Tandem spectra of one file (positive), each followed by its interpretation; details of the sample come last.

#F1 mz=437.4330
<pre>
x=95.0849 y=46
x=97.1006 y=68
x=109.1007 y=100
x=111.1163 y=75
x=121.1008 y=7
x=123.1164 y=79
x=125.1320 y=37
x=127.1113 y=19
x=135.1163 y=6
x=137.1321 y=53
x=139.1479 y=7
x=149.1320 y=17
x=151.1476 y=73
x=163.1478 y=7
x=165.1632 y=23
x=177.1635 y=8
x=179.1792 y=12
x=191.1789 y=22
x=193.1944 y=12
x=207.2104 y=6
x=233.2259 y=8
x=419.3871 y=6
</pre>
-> Ion formula C29H57O2+; adduct and structure open. Confidence 0.96. It comes off at 2255 s.
Peak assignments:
233.2259 = C17H29+
207.2104 = C15H27+
193.1944 = C14H25+
191.1789 = C14H23+
179.1792 = C13H23+
177.1635 = C13H21+
165.1632 = C12H21+
163.1478 = C12H19+
151.1476 = C11H19+
149.1320 = C11H17+
139.1479 = C10H19+
137.1321 = C10H17+
135.1163 = C10H15+
127.1113 = C8H15O+
125.1320 = C9H17+
123.1164 = C9H15+
121.1008 = C9H13+
111.1163 = C8H15+
109.1007 = C8H13+
97.1006 = C7H13+
95.0849 = C7H11+

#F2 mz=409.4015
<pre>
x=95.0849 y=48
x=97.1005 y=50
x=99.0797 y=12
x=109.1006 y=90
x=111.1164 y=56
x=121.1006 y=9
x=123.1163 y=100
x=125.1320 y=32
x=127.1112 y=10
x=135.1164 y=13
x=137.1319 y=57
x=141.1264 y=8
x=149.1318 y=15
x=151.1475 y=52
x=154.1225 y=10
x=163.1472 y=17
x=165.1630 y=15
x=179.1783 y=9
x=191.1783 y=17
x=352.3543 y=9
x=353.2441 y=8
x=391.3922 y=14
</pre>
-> Likely formula C27H52O2 ([M+H]+, ion C27H53O2+). Confidence 0.94. It comes off at 2258 s.
Peak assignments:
391.3922 = C27H51O+ (H2O lost)
191.1783 = C14H23+
179.1783 = C13H23+
165.1630 = C12H21+
163.1472 = C12H19+
151.1475 = C11H19+
149.1318 = C11H17+
141.1264 = C9H17O+
137.1319 = C10H17+
135.1164 = C10H15+
127.1112 = C8H15O+
125.1320 = C9H17+
123.1163 = C9H15+
121.1006 = C9H13+
111.1164 = C8H15+
109.1006 = C8H13+
99.0797 = C6H11O+
97.1005 = C7H13+
95.0849 = C7H11+

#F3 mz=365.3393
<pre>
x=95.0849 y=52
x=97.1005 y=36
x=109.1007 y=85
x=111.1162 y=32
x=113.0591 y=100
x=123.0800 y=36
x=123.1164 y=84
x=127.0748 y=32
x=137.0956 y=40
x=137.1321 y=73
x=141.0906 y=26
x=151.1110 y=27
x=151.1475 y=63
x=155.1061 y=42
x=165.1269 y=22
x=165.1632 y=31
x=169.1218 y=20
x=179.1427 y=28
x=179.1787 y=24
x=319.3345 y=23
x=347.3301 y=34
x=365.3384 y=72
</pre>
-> Ion formula C24H45O2+; adduct and structure open. Confidence 0.96. It comes off at 2266 s.
Peak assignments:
365.3384 = C24H45O2+ precursor
347.3301 = C24H43O+ (H2O lost)
319.3345 = C23H43+ (CH2O2 lost)
179.1787 = C13H23+
179.1427 = C12H19O+
169.1218 = C10H17O2+
165.1632 = C12H21+
165.1269 = C11H17O+
155.1061 = C9H15O2+
151.1475 = C11H19+
151.1110 = C10H15O+
141.0906 = C8H13O2+
137.1321 = C10H17+
137.0956 = C9H13O+
127.0748 = C7H11O2+
123.1164 = C9H15+
123.0800 = C8H11O+
113.0591 = C6H9O2+
111.1162 = C8H15+
109.1007 = C8H13+
97.1005 = C7H13+
95.0849 = C7H11+

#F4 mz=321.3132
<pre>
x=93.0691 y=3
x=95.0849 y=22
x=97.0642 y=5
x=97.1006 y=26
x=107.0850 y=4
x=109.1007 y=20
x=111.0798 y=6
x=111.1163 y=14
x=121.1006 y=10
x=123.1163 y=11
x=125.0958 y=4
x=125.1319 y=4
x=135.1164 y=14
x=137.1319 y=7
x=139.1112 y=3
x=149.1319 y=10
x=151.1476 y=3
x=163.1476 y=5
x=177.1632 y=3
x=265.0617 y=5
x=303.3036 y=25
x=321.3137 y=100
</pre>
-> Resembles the [M+H-H2O]+ spectrum of Lactobacillic acid (CCCCCCC1CC1CCCCCCCCCC(=O)O, m/z 279.2682); the precursor differs by +C3H6. Ion formula C22H41O+. It comes off at 2267 s.
Peak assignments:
321.3137 = C22H41O+ precursor
303.3036 = C22H39+ (H2O lost)
177.1632 = C13H21+
163.1476 = C12H19+
151.1476 = C11H19+
149.1319 = C11H17+
139.1112 = C9H15O+
137.1319 = C10H17+
135.1164 = C10H15+
125.1319 = C9H17+
125.0958 = C8H13O+
123.1163 = C9H15+
121.1006 = C9H13+
111.1163 = C8H15+
111.0798 = C7H11O+
109.1007 = C8H13+
107.0850 = C8H11+
97.1006 = C7H13+
97.0642 = C6H9O+
95.0849 = C7H11+
93.0691 = C7H9+

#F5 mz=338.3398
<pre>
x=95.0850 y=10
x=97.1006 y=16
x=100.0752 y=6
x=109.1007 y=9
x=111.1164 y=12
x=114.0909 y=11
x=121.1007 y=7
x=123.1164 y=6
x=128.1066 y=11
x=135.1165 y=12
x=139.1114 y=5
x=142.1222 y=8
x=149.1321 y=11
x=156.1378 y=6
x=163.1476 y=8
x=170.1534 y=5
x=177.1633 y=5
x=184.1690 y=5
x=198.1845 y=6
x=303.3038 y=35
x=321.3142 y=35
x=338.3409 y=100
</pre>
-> C22H43NO, seen as [M+H]+: FA 22:1 amide. Compound class: fatty acid amide. It comes off at 2313 s.
Peak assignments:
338.3409 = C22H44NO+ precursor
321.3142 = C22H41O+ (NH3 lost)
303.3038 = C22H39+ (H2O + NH3 lost)
198.1845 = C12H24NO+
184.1690 = C11H22NO+
177.1633 = C13H21+
170.1534 = C10H20NO+
163.1476 = C12H19+
156.1378 = C9H18NO+
149.1321 = C11H17+
142.1222 = C8H16NO+
139.1114 = C9H15O+
135.1165 = C10H15+
128.1066 = C7H14NO+
123.1164 = C9H15+
121.1007 = C9H13+
114.0909 = C6H12NO+
111.1164 = C8H15+
109.1007 = C8H13+
97.1006 = C7H13+

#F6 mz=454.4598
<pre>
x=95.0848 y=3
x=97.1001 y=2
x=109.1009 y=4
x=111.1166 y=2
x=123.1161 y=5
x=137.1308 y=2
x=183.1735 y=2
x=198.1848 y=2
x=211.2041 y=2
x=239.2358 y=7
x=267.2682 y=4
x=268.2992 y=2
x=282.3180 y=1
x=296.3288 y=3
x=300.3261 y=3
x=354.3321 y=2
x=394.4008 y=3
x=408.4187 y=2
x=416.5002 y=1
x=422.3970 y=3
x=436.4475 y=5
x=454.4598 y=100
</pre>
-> Tentative composition C29H60NO2+. Confidence 0.85. It comes off at 2323 s.
Peak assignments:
454.4598 = C29H60NO2+ precursor
436.4475 = C29H58NO+ (H2O lost)
408.4187 = C27H54NO+ (C2H6O lost)
394.4008 = C26H52NO+ (C3H8O lost)
296.3288 = C20H42N+
268.2992 = C18H38N+
239.2358 = C16H31O+
211.2041 = C14H27O+
198.1848 = C12H24NO+
183.1735 = C12H23O+
123.1161 = C9H15+
111.1166 = C8H15+
109.1009 = C8H13+
97.1001 = C7H13+
95.0848 = C7H11+

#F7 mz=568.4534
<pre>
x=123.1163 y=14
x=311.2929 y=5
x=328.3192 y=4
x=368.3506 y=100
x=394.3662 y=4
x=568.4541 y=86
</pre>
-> Tentative composition C33H62NO6+. Confidence 0.85. It comes off at 2325 s.
Peak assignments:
568.4541 = C33H62NO6+ precursor
368.3506 = C23H46NO2+
311.2929 = C20H39O2+
123.1163 = C9H15+

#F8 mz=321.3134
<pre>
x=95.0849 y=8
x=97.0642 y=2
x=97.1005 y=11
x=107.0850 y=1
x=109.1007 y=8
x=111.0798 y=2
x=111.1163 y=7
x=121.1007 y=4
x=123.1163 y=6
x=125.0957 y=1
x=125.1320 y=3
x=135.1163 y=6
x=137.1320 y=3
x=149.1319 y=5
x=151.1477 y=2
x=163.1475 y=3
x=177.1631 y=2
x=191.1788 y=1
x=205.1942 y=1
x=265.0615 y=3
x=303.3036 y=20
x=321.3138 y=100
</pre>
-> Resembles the [M+H-H2O]+ spectrum of Lactobacillic acid (CCCCCCC1CC1CCCCCCCCCC(=O)O, m/z 279.2682); the precursor differs by +C3H6. Ion formula C22H41O+. It comes off at 2328 s.
Peak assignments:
321.3138 = C22H41O+ precursor
303.3036 = C22H39+ (H2O lost)
205.1942 = C15H25+
191.1788 = C14H23+
177.1631 = C13H21+
163.1475 = C12H19+
151.1477 = C11H19+
149.1319 = C11H17+
137.1320 = C10H17+
135.1163 = C10H15+
125.1320 = C9H17+
125.0957 = C8H13O+
123.1163 = C9H15+
121.1007 = C9H13+
111.1163 = C8H15+
111.0798 = C7H11O+
109.1007 = C8H13+
107.0850 = C8H11+
97.1005 = C7H13+
97.0642 = C6H9O+
95.0849 = C7H11+

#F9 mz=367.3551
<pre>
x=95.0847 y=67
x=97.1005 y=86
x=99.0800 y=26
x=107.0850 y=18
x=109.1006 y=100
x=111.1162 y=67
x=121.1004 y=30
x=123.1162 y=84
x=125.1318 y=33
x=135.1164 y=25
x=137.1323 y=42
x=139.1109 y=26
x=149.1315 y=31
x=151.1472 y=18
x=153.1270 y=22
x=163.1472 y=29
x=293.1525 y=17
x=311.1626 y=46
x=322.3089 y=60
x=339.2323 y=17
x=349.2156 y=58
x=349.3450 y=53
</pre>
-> Likely formula C24H46O2 ([M+H]+, ion C24H47O2+). Confidence 0.91. It comes off at 2374 s.
Peak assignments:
349.3450 = C24H45O+ (H2O lost)
163.1472 = C12H19+
153.1270 = C10H17O+
151.1472 = C11H19+
149.1315 = C11H17+
139.1109 = C9H15O+
137.1323 = C10H17+
135.1164 = C10H15+
125.1318 = C9H17+
123.1162 = C9H15+
121.1004 = C9H13+
111.1162 = C8H15+
109.1006 = C8H13+
107.0850 = C8H11+
99.0800 = C6H11O+
97.1005 = C7H13+
95.0847 = C7H11+

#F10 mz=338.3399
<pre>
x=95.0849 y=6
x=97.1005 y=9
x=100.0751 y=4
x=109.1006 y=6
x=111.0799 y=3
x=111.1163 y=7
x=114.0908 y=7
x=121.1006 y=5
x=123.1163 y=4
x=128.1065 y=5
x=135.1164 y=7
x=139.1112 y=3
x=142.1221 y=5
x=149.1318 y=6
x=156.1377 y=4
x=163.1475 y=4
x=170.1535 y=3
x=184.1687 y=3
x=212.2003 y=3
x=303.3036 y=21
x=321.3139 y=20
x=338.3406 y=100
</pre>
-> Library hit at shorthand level: FA 22:1 amide | C22H43NO | [M+H]+. (fatty acid amide). It comes off at 2383 s.
Peak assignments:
338.3406 = C22H44NO+ precursor
321.3139 = C22H41O+ (NH3 lost)
303.3036 = C22H39+ (H2O + NH3 lost)
212.2003 = C13H26NO+
184.1687 = C11H22NO+
170.1535 = C10H20NO+
163.1475 = C12H19+
156.1377 = C9H18NO+
149.1318 = C11H17+
142.1221 = C8H16NO+
139.1112 = C9H15O+
135.1164 = C10H15+
128.1065 = C7H14NO+
123.1163 = C9H15+
121.1006 = C9H13+
114.0908 = C6H12NO+
111.1163 = C8H15+
109.1006 = C8H13+
97.1005 = C7H13+

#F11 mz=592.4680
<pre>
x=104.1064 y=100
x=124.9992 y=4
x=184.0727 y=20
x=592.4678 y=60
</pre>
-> [M+H]+ of LPC O-24:1, C32H66NO6P. Confidence 0.94. It comes off at 2391 s.
Peak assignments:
592.4678 = C32H67NO6P+ precursor
184.0727 = C5H15NO4P+
104.1064 = C5H14NO+

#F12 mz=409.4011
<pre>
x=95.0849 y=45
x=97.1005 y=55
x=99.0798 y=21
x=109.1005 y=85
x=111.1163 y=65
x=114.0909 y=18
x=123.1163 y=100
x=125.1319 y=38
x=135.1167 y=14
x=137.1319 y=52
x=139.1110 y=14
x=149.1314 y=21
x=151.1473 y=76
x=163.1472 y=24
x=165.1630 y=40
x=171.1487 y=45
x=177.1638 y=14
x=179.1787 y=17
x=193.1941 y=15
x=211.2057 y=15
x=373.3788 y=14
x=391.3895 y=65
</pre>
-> Likely formula C27H52O2 ([M+H]+, ion C27H53O2+). Confidence 0.93. It comes off at 2406 s.
Peak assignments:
193.1941 = C14H25+
179.1787 = C13H23+
177.1638 = C13H21+
165.1630 = C12H21+
163.1472 = C12H19+
151.1473 = C11H19+
149.1314 = C11H17+
139.1110 = C9H15O+
137.1319 = C10H17+
135.1167 = C10H15+
125.1319 = C9H17+
123.1163 = C9H15+
111.1163 = C8H15+
109.1005 = C8H13+
99.0798 = C6H11O+
97.1005 = C7H13+
95.0849 = C7H11+

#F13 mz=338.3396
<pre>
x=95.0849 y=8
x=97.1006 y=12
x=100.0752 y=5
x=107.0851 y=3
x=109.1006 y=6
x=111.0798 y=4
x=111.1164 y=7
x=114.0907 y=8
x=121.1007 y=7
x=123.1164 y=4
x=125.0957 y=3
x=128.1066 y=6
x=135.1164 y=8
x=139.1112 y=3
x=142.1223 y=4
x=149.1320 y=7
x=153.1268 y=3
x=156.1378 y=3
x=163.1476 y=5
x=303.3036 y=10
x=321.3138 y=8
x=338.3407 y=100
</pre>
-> [M+H]+ of FA 22:1 amide, C22H43NO. Confidence 0.98. It comes off at 2442 s.
Peak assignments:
338.3407 = C22H44NO+ precursor
321.3138 = C22H41O+ (NH3 lost)
303.3036 = C22H39+ (H2O + NH3 lost)
163.1476 = C12H19+
156.1378 = C9H18NO+
153.1268 = C10H17O+
149.1320 = C11H17+
142.1223 = C8H16NO+
139.1112 = C9H15O+
135.1164 = C10H15+
128.1066 = C7H14NO+
125.0957 = C8H13O+
123.1164 = C9H15+
121.1007 = C9H13+
114.0907 = C6H12NO+
111.1164 = C8H15+
111.0798 = C7H11O+
109.1006 = C8H13+
107.0851 = C8H11+
100.0752 = C5H10NO+
97.1006 = C7H13+
95.0849 = C7H11+

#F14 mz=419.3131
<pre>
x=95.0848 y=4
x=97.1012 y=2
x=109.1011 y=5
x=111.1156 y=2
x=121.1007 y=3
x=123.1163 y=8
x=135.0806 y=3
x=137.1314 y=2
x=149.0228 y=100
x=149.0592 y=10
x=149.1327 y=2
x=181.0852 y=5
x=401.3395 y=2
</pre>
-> Likely formula C26H42O4 ([M+H]+, ion C26H43O4+). Class: Benzene and substituted derivatives. Confidence 0.98. It comes off at 2446 s.
Candidates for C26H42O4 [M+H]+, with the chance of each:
Diisononyl phthalate, CC(C)CCCCCCOC(=O)c1ccccc1C(=O)OCCCCCCC(C)C (0.24)
2-(16-methylheptadecoxycarbonyl)benzoic acid, CC(C)CCCCCCCCCCCCCCCOC(=O)c1ccccc1C(=O)O (0.07)
2-octadecoxycarbonylbenzoic acid, CCCCCCCCCCCCCCCCCCOC(=O)c1ccccc1C(=O)O (0.06)
Octyl decyl phthalate, CCCCCCCCCCOC(=O)c1ccccc1C(=O)OCCCCCCCC (0.04)
bis(2,3-dimethylheptan-2-yl) benzene-1,2-dicarboxylate, CCCCC(C)C(C)(C)OC(=O)c1ccccc1C(=O)OC(C)(C)C(C)CCCC (0.03)
other (0.56)
Peak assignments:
181.0852 = C10H13O3+
149.0592 = C9H9O2+
149.0228 = C8H5O3+
123.1163 = C9H15+
109.1011 = C8H13+
95.0848 = C7H11+

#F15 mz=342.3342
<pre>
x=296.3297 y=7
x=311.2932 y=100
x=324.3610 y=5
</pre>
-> Ion formula C21H44NO2+; adduct and structure open. Confidence 1.00. It comes off at 2450 s.
Peak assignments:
311.2932 = C20H39O2+ (CH5N lost)
296.3297 = C20H42N+ (CH2O2 lost)

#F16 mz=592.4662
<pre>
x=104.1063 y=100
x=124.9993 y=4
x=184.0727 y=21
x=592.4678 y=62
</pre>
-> [M+H]+ of LPC O-24:1, C32H66NO6P. Confidence 0.94. It comes off at 2453 s.
Peak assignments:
592.4678 = C32H67NO6P+ precursor
184.0727 = C5H15NO4P+
124.9993 = C2H6O4P+
104.1063 = C5H14NO+

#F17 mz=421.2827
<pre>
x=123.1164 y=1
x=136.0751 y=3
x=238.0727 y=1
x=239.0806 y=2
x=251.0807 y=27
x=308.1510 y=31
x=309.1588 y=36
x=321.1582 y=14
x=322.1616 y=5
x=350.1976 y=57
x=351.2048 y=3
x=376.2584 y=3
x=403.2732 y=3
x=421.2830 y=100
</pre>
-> Likely formula C27H36N2O2 ([M+H]+, ion C27H37N2O2+). Class: Anthracenes. Confidence 0.96. It comes off at 2473 s.
Candidates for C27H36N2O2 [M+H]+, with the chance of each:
1-(2-ethylhexylamino)-4-(pentylamino)anthracene-9,10-dione, CCCCCNc1ccc(NCC(CC)CCCC)c2c1C(=O)c1ccccc1C2=O (0.10)
CCCCCCCCNc1ccc(NCCCCC)c2c1C(=O)c1ccccc1C2=O (in silico) (0.09)
CCCCC(CC)CNc1ccc(NCCC(C)C)c2c1C(=O)c1ccccc1C2=O (0.09)
other (0.72)
Peak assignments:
421.2830 = C27H37N2O2+ precursor
403.2732 = C27H35N2O+ (H2O lost)
351.2048 = C22H27N2O2+ (C5H10 lost)
350.1976 = C22H26N2O2+•
321.1582 = C20H21N2O2+
309.1588 = C19H21N2O2+
308.1510 = C19H20N2O2+•
251.0807 = C15H11N2O2+
136.0751 = C8H10NO+

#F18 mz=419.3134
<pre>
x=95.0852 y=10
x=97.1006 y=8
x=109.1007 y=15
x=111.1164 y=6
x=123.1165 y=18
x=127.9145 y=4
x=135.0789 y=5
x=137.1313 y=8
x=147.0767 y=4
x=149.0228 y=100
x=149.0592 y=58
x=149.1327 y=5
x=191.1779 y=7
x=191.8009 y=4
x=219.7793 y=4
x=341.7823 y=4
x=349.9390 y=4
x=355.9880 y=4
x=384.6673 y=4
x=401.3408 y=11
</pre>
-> Likely formula C26H42O4 ([M+H]+, ion C26H43O4+). Class: Benzene and substituted derivatives. Confidence 0.97. It comes off at 2509 s.
Candidates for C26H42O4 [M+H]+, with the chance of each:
Diisononyl phthalate, CC(C)CCCCCCOC(=O)c1ccccc1C(=O)OCCCCCCC(C)C (0.24)
2-(16-methylheptadecoxycarbonyl)benzoic acid, CC(C)CCCCCCCCCCCCCCCOC(=O)c1ccccc1C(=O)O (0.07)
2-octadecoxycarbonylbenzoic acid, CCCCCCCCCCCCCCCCCCOC(=O)c1ccccc1C(=O)O (0.06)
Octyl decyl phthalate, CCCCCCCCCCOC(=O)c1ccccc1C(=O)OCCCCCCCC (0.04)
bis(2,3-dimethylheptan-2-yl) benzene-1,2-dicarboxylate, CCCCC(C)C(C)(C)OC(=O)c1ccccc1C(=O)OC(C)(C)C(C)CCCC (0.03)
other (0.56)
Peak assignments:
191.1779 = C14H23+
149.1327 = C11H17+
149.0592 = C9H9O2+
149.0228 = C8H5O3+
137.1313 = C10H17+
135.0789 = C9H11O+
123.1165 = C9H15+
111.1164 = C8H15+
109.1007 = C8H13+
97.1006 = C7H13+
95.0852 = C7H11+

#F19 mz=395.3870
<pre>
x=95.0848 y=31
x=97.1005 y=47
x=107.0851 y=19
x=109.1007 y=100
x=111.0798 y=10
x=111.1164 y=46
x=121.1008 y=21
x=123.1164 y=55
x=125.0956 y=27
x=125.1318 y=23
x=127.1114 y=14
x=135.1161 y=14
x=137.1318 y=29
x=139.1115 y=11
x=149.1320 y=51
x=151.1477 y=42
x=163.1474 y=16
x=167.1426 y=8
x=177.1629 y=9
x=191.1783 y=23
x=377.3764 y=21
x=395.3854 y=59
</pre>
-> Likely formula C26H50O2 ([M+H]+, ion C26H51O2+). Confidence 0.77. It comes off at 2542 s.
Peak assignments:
395.3854 = C26H51O2+ precursor
377.3764 = C26H49O+ (H2O lost)
191.1783 = C14H23+
177.1629 = C13H21+
167.1426 = C11H19O+
163.1474 = C12H19+
151.1477 = C11H19+
149.1320 = C11H17+
139.1115 = C9H15O+
137.1318 = C10H17+
135.1161 = C10H15+
127.1114 = C8H15O+
125.1318 = C9H17+
125.0956 = C8H13O+
123.1164 = C9H15+
121.1008 = C9H13+
111.1164 = C8H15+
111.0798 = C7H11O+
109.1007 = C8H13+
107.0851 = C8H11+
97.1005 = C7H13+
95.0848 = C7H11+

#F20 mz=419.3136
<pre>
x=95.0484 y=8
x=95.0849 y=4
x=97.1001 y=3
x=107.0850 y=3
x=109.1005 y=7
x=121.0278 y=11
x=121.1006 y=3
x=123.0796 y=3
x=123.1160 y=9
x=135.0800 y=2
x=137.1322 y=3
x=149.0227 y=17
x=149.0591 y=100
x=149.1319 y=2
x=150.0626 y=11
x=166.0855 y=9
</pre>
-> Likely formula C26H42O4 ([M+H]+, ion C26H43O4+). Confidence 0.90. It comes off at 2575 s.
Peak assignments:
149.0591 = C9H9O2+
149.0227 = C8H5O3+
123.1160 = C9H15+
121.0278 = C7H5O2+
109.1005 = C8H13+
95.0849 = C7H11+
95.0484 = C6H7O+

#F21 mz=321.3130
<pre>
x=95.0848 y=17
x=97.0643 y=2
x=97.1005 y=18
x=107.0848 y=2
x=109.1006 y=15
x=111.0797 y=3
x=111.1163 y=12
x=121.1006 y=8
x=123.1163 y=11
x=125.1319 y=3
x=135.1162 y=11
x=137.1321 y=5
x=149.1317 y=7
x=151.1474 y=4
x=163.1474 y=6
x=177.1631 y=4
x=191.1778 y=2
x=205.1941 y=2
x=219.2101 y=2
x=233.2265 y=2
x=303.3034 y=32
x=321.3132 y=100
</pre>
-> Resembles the [M+H-H2O]+ spectrum of Lactobacillic acid (CCCCCCC1CC1CCCCCCCCCC(=O)O, m/z 279.2682); the precursor differs by +C3H6. Ion formula C22H41O+. It comes off at 2593 s.
Peak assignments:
321.3132 = C22H41O+ precursor
303.3034 = C22H39+ (H2O lost)
219.2101 = C16H27+
205.1941 = C15H25+
191.1778 = C14H23+
177.1631 = C13H21+
163.1474 = C12H19+
151.1474 = C11H19+
149.1317 = C11H17+
137.1321 = C10H17+
135.1162 = C10H15+
125.1319 = C9H17+
123.1163 = C9H15+
121.1006 = C9H13+
111.1163 = C8H15+
111.0797 = C7H11O+
109.1006 = C8H13+
107.0848 = C8H11+
97.1005 = C7H13+
97.0643 = C6H9O+
95.0848 = C7H11+

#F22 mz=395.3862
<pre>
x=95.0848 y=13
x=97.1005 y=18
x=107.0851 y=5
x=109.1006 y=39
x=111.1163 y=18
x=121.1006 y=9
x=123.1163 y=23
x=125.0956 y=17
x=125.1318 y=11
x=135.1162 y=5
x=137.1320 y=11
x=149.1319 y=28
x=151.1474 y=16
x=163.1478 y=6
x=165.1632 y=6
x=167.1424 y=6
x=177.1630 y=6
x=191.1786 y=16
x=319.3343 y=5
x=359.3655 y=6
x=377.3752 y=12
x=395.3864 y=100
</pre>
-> Likely formula C26H50O2 ([M+H]+, ion C26H51O2+). Confidence 0.77. It comes off at 2604 s.
Peak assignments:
395.3864 = C26H51O2+ precursor
377.3752 = C26H49O+ (H2O lost)
359.3655 = C26H47+ (2 H2O lost)
319.3343 = C23H43+ (C3H8O2 lost)
191.1786 = C14H23+
177.1630 = C13H21+
167.1424 = C11H19O+
165.1632 = C12H21+
163.1478 = C12H19+
151.1474 = C11H19+
149.1319 = C11H17+
137.1320 = C10H17+
135.1162 = C10H15+
125.1318 = C9H17+
125.0956 = C8H13O+
123.1163 = C9H15+
121.1006 = C9H13+
111.1163 = C8H15+
109.1006 = C8H13+
107.0851 = C8H11+
97.1005 = C7H13+
95.0848 = C7H11+

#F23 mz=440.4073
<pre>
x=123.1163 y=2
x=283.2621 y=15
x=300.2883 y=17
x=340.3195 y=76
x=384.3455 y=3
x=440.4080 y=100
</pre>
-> Likely formula C27H53NO3 ([M+H]+, ion C27H54NO3+). Confidence 0.94. It comes off at 2608 s.
Candidates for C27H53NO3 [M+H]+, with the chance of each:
CCCCCCCCCCCCCCCC(=O)OCCN1C(C)(C)CC(O)CC1(C)C (in silico) (0.20)
other (0.80)
Peak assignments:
440.4080 = C27H54NO3+ precursor
340.3195 = C21H42NO2+
300.2883 = C18H38NO2+
283.2621 = C18H35O2+

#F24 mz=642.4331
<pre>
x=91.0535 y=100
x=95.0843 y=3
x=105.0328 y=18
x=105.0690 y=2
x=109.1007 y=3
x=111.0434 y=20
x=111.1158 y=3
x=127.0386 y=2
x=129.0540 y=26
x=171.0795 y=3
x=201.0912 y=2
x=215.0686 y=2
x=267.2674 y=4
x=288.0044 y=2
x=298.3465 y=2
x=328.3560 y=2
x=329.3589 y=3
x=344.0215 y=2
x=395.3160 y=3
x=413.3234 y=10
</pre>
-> Likely formula C38H56O7 ([M+NH4]+, ion C38H60NO7+). Confidence 0.95. It comes off at 2620 s.
Candidates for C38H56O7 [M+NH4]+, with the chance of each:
CCCCCCCCCCCCCCCCCC(=O)OCC(O)C1OC(c2ccccc2)OC2COC(c3ccccc3)OC21 (0.12)
CC(C)CCCCCCCCCCCCCCC(=O)OCC(O)C1OC(c2ccccc2)OC2COC(c3ccccc3)OC21 (0.04)
other (0.84)
Peak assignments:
413.3234 = C24H45O5+
267.2674 = C18H35O+
129.0540 = C6H9O3+
111.0434 = C6H7O2+
105.0328 = C7H5O+
91.0535 = C7H7+

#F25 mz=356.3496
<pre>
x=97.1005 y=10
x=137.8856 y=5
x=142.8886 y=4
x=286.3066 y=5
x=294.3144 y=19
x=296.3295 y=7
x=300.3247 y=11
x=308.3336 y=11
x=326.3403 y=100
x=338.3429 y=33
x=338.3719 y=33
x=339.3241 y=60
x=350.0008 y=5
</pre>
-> Likely formula C22H45NO2 ([M+H]+, ion C22H46NO2+). Confidence 0.95. It comes off at 2630 s.
Peak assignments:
339.3241 = C22H43O2+ (NH3 lost)
326.3403 = C21H44NO+ (CH2O lost)
300.3247 = C19H42NO+ (C3H4O lost)
296.3295 = C20H42N+ (C2H4O2 lost)
294.3144 = C20H40N+ (C2H6O2 lost)
97.1005 = C7H13+

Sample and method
Sample origin: Homo sapiens
MS platform: LTQ Orbitrap Velos
Extract: MPLEx chloroform phase (lipids)
Time: 36 h
Treatment: icMERS-CoV infection
Method: lipidomics, positive mode, HSS T3 column, LTQ Orbitrap Velos
Material: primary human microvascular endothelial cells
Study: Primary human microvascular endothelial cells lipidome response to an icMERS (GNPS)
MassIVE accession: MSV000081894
